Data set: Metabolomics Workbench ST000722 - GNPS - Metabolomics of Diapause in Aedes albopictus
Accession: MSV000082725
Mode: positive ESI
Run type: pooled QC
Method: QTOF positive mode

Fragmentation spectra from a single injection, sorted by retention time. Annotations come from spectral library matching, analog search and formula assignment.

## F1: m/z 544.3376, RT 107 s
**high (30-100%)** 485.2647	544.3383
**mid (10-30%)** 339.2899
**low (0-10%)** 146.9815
Ion C26H52NNaO7P+, likely [M+Na]+ of C26H52NO7P; structure open.

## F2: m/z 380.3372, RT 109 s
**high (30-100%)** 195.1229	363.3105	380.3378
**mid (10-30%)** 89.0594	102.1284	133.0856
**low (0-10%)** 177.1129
Composition C20H46NO5+; not identified further.

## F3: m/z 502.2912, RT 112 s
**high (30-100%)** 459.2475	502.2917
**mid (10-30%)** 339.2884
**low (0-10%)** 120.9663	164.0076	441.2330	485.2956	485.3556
LPE 18:1, C23H46NO7P, [M+Na]+ (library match).

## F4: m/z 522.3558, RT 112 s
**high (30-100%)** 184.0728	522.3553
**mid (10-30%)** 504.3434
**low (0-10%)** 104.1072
Level 3: LPC 18:1 | C26H52NO7P | [M+H]+.

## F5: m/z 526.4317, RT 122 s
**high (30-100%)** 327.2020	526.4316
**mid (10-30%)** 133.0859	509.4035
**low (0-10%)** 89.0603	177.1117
Ion C27H60NO8+, likely [M+NH4]+ of C27H56O8; structure open.

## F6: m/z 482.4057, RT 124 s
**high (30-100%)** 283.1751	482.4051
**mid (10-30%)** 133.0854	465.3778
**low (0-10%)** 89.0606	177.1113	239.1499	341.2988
Ion C25H56NO7+, likely [M+NH4]+ of C25H52O7; structure open. Likely class: Organooxygen compounds.
Ranked candidates for C25H52O7 [M+NH4]+: 0.22 CCCCCCCCCCCCCOCCOCCOCCOCCOCCOCCO; 0.10 CCCCCCCCCCCC(C)OCCOCCOCCOCCOCCOCCO (in silico); 0.68 not listed

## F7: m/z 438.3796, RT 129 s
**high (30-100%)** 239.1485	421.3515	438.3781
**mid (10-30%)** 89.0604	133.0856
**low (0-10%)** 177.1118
Ion C23H52NO6+, likely [M+NH4]+ of C23H48O6; structure open.
Ranked candidates for C23H48O6 [M+NH4]+: 0.20 2-[2-[2-[2-(2-tridecoxyethoxy)ethoxy]ethoxy]ethoxy]ethanol, CCCCCCCCCCCCCOCCOCCOCCOCCOCCO; 0.08 CCCCCCCCCCCC(C)OCCOCCOCCOCCOCCO (in silico); 0.03 CC(C)CC(C)CCCC(C)CCOCCOCCOCCOCCOCCO; 0.69 not listed

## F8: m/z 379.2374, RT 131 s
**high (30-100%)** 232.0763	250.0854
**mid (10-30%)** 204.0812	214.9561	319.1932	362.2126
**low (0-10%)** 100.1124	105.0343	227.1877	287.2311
Best structure, with high confidence: Octocrylene, CCCCC(CC)COC(=O)C(C#N)=C(c1ccccc1)c1ccccc1 (C24H27NO2, [M+NH4]+). Likely class: Benzene and substituted derivatives.
Ranked candidates for C24H27NO2 [M+NH4]+: 0.91 Octocrylene, CCCCC(CC)COC(=O)C(C#N)=C(c1ccccc1)c1ccccc1; 0.09 not listed

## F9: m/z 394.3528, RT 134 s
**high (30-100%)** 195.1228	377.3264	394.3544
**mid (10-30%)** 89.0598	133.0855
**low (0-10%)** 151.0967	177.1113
Ion C21H48NO5+, likely [M+NH4]+ of C21H44O5; structure open. Likely class: Organooxygen compounds.
Ranked candidates for C21H44O5 [M+NH4]+: 0.26 2-[2-[2-(2-tridecoxyethoxy)ethoxy]ethoxy]ethanol, CCCCCCCCCCCCCOCCOCCOCCOCCO; 0.03 2-[2-[2-[2-(11-methyldodecoxy)ethoxy]ethoxy]ethoxy]ethanol, CC(C)CCCCCCCCCCOCCOCCOCCOCCO; 0.71 not listed

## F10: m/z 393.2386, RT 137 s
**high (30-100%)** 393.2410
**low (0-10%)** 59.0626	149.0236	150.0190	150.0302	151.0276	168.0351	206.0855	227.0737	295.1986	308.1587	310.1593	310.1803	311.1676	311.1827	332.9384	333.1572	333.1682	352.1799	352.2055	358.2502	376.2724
Not annotated.

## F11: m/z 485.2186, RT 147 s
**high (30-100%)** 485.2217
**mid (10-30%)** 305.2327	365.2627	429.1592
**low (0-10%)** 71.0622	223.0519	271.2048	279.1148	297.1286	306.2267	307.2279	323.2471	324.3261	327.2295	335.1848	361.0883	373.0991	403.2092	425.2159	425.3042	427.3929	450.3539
Not annotated.

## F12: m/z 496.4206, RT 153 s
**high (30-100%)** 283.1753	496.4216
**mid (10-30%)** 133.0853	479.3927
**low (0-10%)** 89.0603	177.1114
Ion C26H58NO7+, likely [M+NH4]+ of C26H54O7; structure open.
Ranked candidates for C26H54O7 [M+NH4]+: 0.30 3,6,9,12,15,18-Hexaoxadotriacontan-1-ol, CCCCCCCCCCCCCCOCCOCCOCCOCCOCCOCCO; 0.07 CCCCCCCCCCCCC(C)OCCOCCOCCOCCOCCOCCO (in silico); 0.63 not listed

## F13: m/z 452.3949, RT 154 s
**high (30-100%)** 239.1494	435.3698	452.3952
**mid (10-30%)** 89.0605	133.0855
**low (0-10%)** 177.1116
Ion C24H54NO6+, likely [M+NH4]+ of C24H50O6; structure open.
Ranked candidates for C24H50O6 [M+NH4]+: 0.43 CCCCCCCCCCCCCCOCCOCCOCCOCCOCCO; 0.05 CCCCCCCCCCCCC(C)OCCOCCOCCOCCOCCO (in silico); 0.52 not listed

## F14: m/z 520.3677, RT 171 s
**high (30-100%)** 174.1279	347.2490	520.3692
Composition C36H46N3+; not identified further.

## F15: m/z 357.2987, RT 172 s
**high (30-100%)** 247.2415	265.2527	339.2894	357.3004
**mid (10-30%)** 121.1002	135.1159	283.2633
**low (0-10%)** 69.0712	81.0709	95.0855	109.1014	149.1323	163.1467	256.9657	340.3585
Lipid MG 18:1 (C21H40O4, [M+H]+), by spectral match.

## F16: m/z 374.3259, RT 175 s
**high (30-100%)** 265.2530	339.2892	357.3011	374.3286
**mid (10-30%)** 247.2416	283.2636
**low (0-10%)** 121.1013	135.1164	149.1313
[M+NH4]+ of MG 18:1, C21H40O4.

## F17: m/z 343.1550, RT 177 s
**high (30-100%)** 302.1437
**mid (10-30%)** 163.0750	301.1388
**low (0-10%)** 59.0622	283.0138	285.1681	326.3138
Unassigned.

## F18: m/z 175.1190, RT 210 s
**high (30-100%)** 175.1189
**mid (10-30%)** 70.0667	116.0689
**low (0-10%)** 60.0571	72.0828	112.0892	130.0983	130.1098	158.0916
Level 2: Arginine | C6H14N4O2 | [M+H]+ | N=C(N)NCCCC(N)C(=O)O

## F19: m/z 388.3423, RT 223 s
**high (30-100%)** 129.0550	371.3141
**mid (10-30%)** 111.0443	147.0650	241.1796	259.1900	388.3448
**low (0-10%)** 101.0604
Composition C22H46NO4+; not identified further.

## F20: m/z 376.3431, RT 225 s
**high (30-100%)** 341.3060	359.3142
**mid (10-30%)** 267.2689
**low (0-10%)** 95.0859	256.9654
Ion C21H46NO4+, likely [M+NH4]+ of C21H42O4; structure open.
